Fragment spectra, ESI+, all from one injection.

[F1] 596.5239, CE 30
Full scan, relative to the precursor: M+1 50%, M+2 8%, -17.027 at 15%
325.273 100 C20H37O3+
311.257 87 C19H35O3+
561.483 43
69.070 30 C5H9+
95.085 28 C7H11+
81.070 26 C6H9+
97.101 22 C7H13+
121.101 20 C9H13+
135.117 18 C10H15+
83.085 18 C6H11+
92.006 17
67.054 17 C5H7+
92.013 14
149.132 12 C11H17+
109.101 11 C8H13+
93.070 8 C7H9+
57.070 8 C4H9+
55.054 8 C4H7+
107.085 8 C8H11+
123.117 8 C9H15+
251.236 7 C17H31O+
163.148 6 C12H19+
111.117 6 C8H15+
71.077 5
237.219 5
574.794 5
150.104 5
71.003 5
Identity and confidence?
Ion C36H70NO5+, likely [M+NH4]+ of C36H66O5; structure open. (p = 0.99). tR 20.5 min.

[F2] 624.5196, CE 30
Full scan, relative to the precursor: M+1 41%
88.112 100
353.266 70
381.298 65 C23H41O4+
71.049 48 C4H7O+
519.436 47
121.101 30 C9H13+
95.085 28 C7H11+
109.101 26 C8H13+
92.011 23
69.070 21 C5H9+
135.116 20 C10H15+
237.220 18
83.085 17 C6H11+
81.070 16 C6H9+
67.054 14 C5H7+
97.101 14 C7H13+
191.179 12 C14H23+
209.189 12 C14H25O+
102.128 10
219.210 9 C16H27+
123.117 8 C9H15+
111.117 8 C8H15+
302.734 8
93.069 7 C7H9+
55.054 7 C4H7+
57.070 6 C4H9+
What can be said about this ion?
Ion formula C37H70NO6+; adduct and structure open. (p = 0.93). tR 20.5 min.

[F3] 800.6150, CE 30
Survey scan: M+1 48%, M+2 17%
184.073 100 C5H15NO4P+
86.096 8 C5H12N+
Annotation?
Ion C45H87NO8P+, likely [M+H]+ of C45H86NO8P; structure open. (p = 0.98). tR 20.5 min.

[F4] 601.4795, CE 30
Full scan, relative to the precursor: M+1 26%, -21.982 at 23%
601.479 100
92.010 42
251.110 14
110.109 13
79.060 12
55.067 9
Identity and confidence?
Tentative composition C36H66NaO5+. tR 20.5 min.

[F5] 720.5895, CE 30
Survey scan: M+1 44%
184.073 100 C5H15NO4P+
86.096 8 C5H12N+
Identity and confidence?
Ion formula C40H83NO7P+; adduct and structure open. (p = 1.00). tR 20.6 min.

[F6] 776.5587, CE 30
184.073 100 C5H15NO4P+
185.077 26
385.273 12 C25H37O3+
186.078 10
86.096 8 C5H12N+
Which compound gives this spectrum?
Tentative composition C45H79NO7P+. tR 20.6 min.

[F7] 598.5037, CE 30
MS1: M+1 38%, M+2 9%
353.268 100 C21H37O4+
327.252 76 C19H35O4+
95.085 42 C7H11+
521.453 28
81.070 27 C6H9+
57.070 26 C4H9+
97.101 20 C7H13+
109.101 20 C8H13+
121.101 18 C9H13+
71.085 18 C5H11+
83.086 18 C6H11+
135.117 17 C10H15+
85.101 16 C6H13+
69.070 15 C5H9+
211.206 14 C14H27O+
283.283 14
67.054 13 C5H7+
237.222 13 C16H29O+
284.287 10
123.117 10 C9H15+
339.252 10 C20H35O4+
92.008 10
111.116 7 C8H15+
281.295 7
282.277 6
137.133 6 C10H17+
55.054 5 C4H7+
107.085 5 C8H11+
Best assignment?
Ion C35H68NO6+, likely [M+NH4]+ of C35H64O6; structure open. (p = 0.98). tR 20.6 min.

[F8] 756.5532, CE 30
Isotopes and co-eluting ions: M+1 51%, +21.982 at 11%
341.305 100 C21H41O3+
615.532 95 C40H71O4+
327.288 82 C20H39O3+
57.070 57 C4H9+
95.085 46 C7H11+
71.085 46 C5H11+
81.070 43 C6H9+
93.070 41 C7H9+
85.101 35 C6H13+
109.101 35 C8H13+
107.085 26 C8H11+
83.085 26 C6H11+
121.101 25 C9H13+
97.101 24 C7H13+
79.054 23 C6H7+
67.054 20 C5H7+
135.117 15 C10H15+
123.116 13 C9H15+
91.054 13 C7H7+
69.070 12 C5H9+
55.054 11 C4H7+
92.007 11
119.086 10 C9H11+
184.072 10 C5H15NO4P+
191.179 7 C14H23+
149.132 7 C11H17+
205.195 7 C15H25+
159.117 7 C12H15+
Best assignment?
Ion formula C42H79NO8P+; adduct and structure open. (p = 1.00). tR 20.6 min.

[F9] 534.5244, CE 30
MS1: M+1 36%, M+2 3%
264.268 100 C18H34N+
282.278 11 C18H36NO+
88.112 11 C5H14N+
252.268 9 C17H34N+
250.251 5
What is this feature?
Fragments are those of a ceramide. Mass fits Cer 18:1;O2/17:0, C35H69NO3, as [M+H-H2O]+. Double-bond positions are not determined. tR 20.6 min.

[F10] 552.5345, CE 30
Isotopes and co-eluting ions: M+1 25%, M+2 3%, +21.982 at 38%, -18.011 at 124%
264.268 100 C18H34N+
252.267 11 C17H34N+
282.278 10 C18H36NO+
278.283 4 C19H36N+
Which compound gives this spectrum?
[M+H]+ of Cer 18:1;O2/17:0, C35H69NO3 (rule-based lipid annotation). tR 20.6 min.

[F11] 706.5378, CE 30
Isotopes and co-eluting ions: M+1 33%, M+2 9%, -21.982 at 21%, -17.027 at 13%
565.520 100 C36H69O4+
71.085 29 C5H11+
95.085 24 C7H11+
57.070 22 C4H9+
92.008 18
85.101 17 C6H13+
81.070 16 C6H9+
83.085 14 C6H11+
97.101 11 C7H13+
225.222 9
109.101 8 C8H13+
482.207 8
67.054 8 C5H7+
143.889 8
184.073 8 C5H15NO4P+
123.116 6 C9H15+
69.070 6 C5H9+
124.009 6
472.651 6
67.990 6
140.083 6
What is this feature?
Ion formula C38H77NO8P+; adduct and structure open. (p = 0.98). tR 20.6 min.

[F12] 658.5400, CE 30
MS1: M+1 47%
313.272 100 C19H37O3+
92.010 53
57.070 39 C4H9+
71.085 29 C5H11+
119.085 22 C9H11+
85.101 21 C6H13+
83.085 19 C6H11+
95.085 19 C7H11+
187.093 18
319.769 18
67.054 18 C5H7+
447.850 17
59.934 14
127.095 14
Which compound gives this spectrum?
Tentative composition C41H72NO5+. (p = 0.74). tR 20.6 min.

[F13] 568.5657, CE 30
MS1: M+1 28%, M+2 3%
312.325 100 C20H42NO+
568.566 89 precursor
283.262 81 C18H35O2+
88.076 7
92.007 7
92.012 6
282.279 6 C18H36NO+
330.336 6 C20H44NO2+
102.091 5
Which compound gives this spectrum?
Ion formula C36H74NO3+; adduct and structure open. (p = 1.00). tR 20.6 min.

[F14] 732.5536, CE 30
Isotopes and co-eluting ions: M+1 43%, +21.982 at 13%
591.533 100 C38H71O4+
95.085 29 C7H11+
57.070 22 C4H9+
81.070 22 C6H9+
83.085 22 C6H11+
71.085 19 C5H11+
109.101 16 C8H13+
97.101 15 C7H13+
69.070 15 C5H9+
85.101 12 C6H13+
184.073 12 C5H15NO4P+
67.054 11 C5H7+
121.101 9 C9H13+
123.117 9 C9H15+
135.116 8 C10H15+
111.117 7 C8H15+
265.252 6 C18H33O+
55.054 6 C4H7+
308.294 5 C20H38NO+
93.070 4 C7H9+
Identity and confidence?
Ion formula C40H79NO8P+; adduct and structure open. Class: Glycerophospholipids. (p = 1.00). tR 20.7 min.

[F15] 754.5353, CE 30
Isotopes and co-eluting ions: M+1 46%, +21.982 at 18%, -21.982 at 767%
164.008 100 C2H8NNaO4P+
120.966 87
613.512 43
591.535 36 C38H71O4+
57.070 22 C4H9+
71.085 15 C5H11+
95.085 14 C7H11+
85.101 14 C6H13+
69.070 13 C5H9+
83.085 13 C6H11+
81.070 11 C6H9+
92.008 10
97.101 10 C7H13+
711.489 9
67.054 8 C5H7+
109.101 7 C8H13+
146.981 7 C2H5NaO4P+
111.116 7 C8H15+
135.117 6 C10H15+
121.101 6 C9H13+
123.117 6 C9H15+
57.034 6 C3H5O+
286.748 4
223.187 4
441.233 4
487.125 4
Which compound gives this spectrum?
Ion C40H78NNaO8P+, likely [M+Na]+ of C40H78NO8P; structure open. (p = 0.93). tR 20.7 min.

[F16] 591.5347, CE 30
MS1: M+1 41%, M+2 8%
57.070 100 C4H9+
591.534 87 precursor
95.086 83 C7H11+
81.070 75 C6H9+
83.086 70 C6H11+
92.010 69
85.101 59 C6H13+
71.086 58 C5H11+
109.101 51 C8H13+
69.070 49 C5H9+
97.101 49 C7H13+
135.117 37 C10H15+
121.101 34 C9H13+
67.054 32 C5H7+
55.054 27 C4H7+
458.459 20
107.086 20 C8H11+
Which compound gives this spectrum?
Ion formula C38H71O4+; adduct and structure open. (p = 1.00) Possibly an in-source product of F14. tR 20.7 min.

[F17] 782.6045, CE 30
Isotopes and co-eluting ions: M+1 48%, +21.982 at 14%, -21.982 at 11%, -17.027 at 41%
184.073 100 C5H15NO4P+
86.096 7 C5H12N+
Identity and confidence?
Tentative composition C45H85NO7P+. (p = 0.85). tR 20.7 min.

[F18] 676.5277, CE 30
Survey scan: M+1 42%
313.272 100 C19H37O3+
92.010 22
266.284 19 C18H36N+
88.112 17 C5H14N+
71.085 12 C5H11+
299.258 12 C18H35O3+
95.085 11 C7H11+
67.054 11 C5H7+
472.294 11
265.708 10
193.196 10
85.101 10 C6H13+
101.886 9
What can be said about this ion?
Ion C37H75NO7P+, likely [M+H]+ of C37H74NO7P; structure open. (p = 1.00). tR 20.7 min.

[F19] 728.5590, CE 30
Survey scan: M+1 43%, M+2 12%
339.288 100 C21H39O3+
390.276 21 C20H41NO4P+
95.085 19 C7H11+
81.070 15 C6H9+
83.085 15 C6H11+
292.299 12 C20H38N+
69.070 12 C5H9+
121.101 11 C9H13+
97.101 10 C7H13+
109.101 9 C8H13+
135.116 9 C10H15+
57.070 9 C4H9+
67.054 8 C5H7+
93.070 6 C7H9+
71.085 5 C5H11+
149.133 5 C11H17+
55.054 4 C4H7+
265.252 4 C18H33O+
57.034 4 C3H5O+
123.117 4 C9H15+
107.085 4 C8H11+
Which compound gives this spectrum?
Ion formula C41H79NO7P+; adduct and structure open. Class: Glycerophospholipids. (p = 1.00). tR 20.7 min.

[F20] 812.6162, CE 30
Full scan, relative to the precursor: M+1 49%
184.073 100 C5H15NO4P+
86.096 8 C5H12N+
Which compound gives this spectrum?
Lipid PC 38:3 (C46H86NO8P, [M+H]+); chains and positions are not fixed. (p = 0.98). tR 20.7 min.

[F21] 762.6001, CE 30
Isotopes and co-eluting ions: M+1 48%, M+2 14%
184.073 100 C5H15NO4P+
86.096 7 C5H12N+
What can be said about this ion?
Lipid PC 34:0 (C42H84NO8P, [M+H]+); chains and positions are not fixed. (p = 0.94). tR 20.8 min.

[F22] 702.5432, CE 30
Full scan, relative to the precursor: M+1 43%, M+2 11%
339.288 100 C21H39O3+
311.257 36 C19H35O3+
95.085 21 C7H11+
364.260 20 C18H39NO4P+
69.070 19 C5H9+
83.085 18 C6H11+
81.070 17 C6H9+
121.101 17 C9H13+
266.283 17 C18H36N+
97.101 15 C7H13+
135.116 15 C10H15+
109.101 12 C8H13+
325.273 10 C20H37O3+
67.054 9 C5H7+
57.070 8 C4H9+
97.065 8 C6H9O+
71.085 7 C5H11+
55.054 7 C4H7+
57.034 7 C3H5O+
93.069 7 C7H9+
392.292 6 C20H43NO4P+
149.133 6 C11H17+
123.117 5 C9H15+
294.316 5 C20H40N+
107.085 5 C8H11+
111.117 5 C8H15+
279.269 4
Best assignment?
Ion formula C39H77NO7P+; adduct and structure open. Class: Glycerophospholipids. (p = 0.99). tR 20.8 min.

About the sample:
Organism: Mus musculus
Instrument: Thermo Q Exactive Orbitrap
Genotype: wild type
Strain: 3T3-L1
Material: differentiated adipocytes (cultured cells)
Time: 96 h
Dose: 100 uM
Treatment: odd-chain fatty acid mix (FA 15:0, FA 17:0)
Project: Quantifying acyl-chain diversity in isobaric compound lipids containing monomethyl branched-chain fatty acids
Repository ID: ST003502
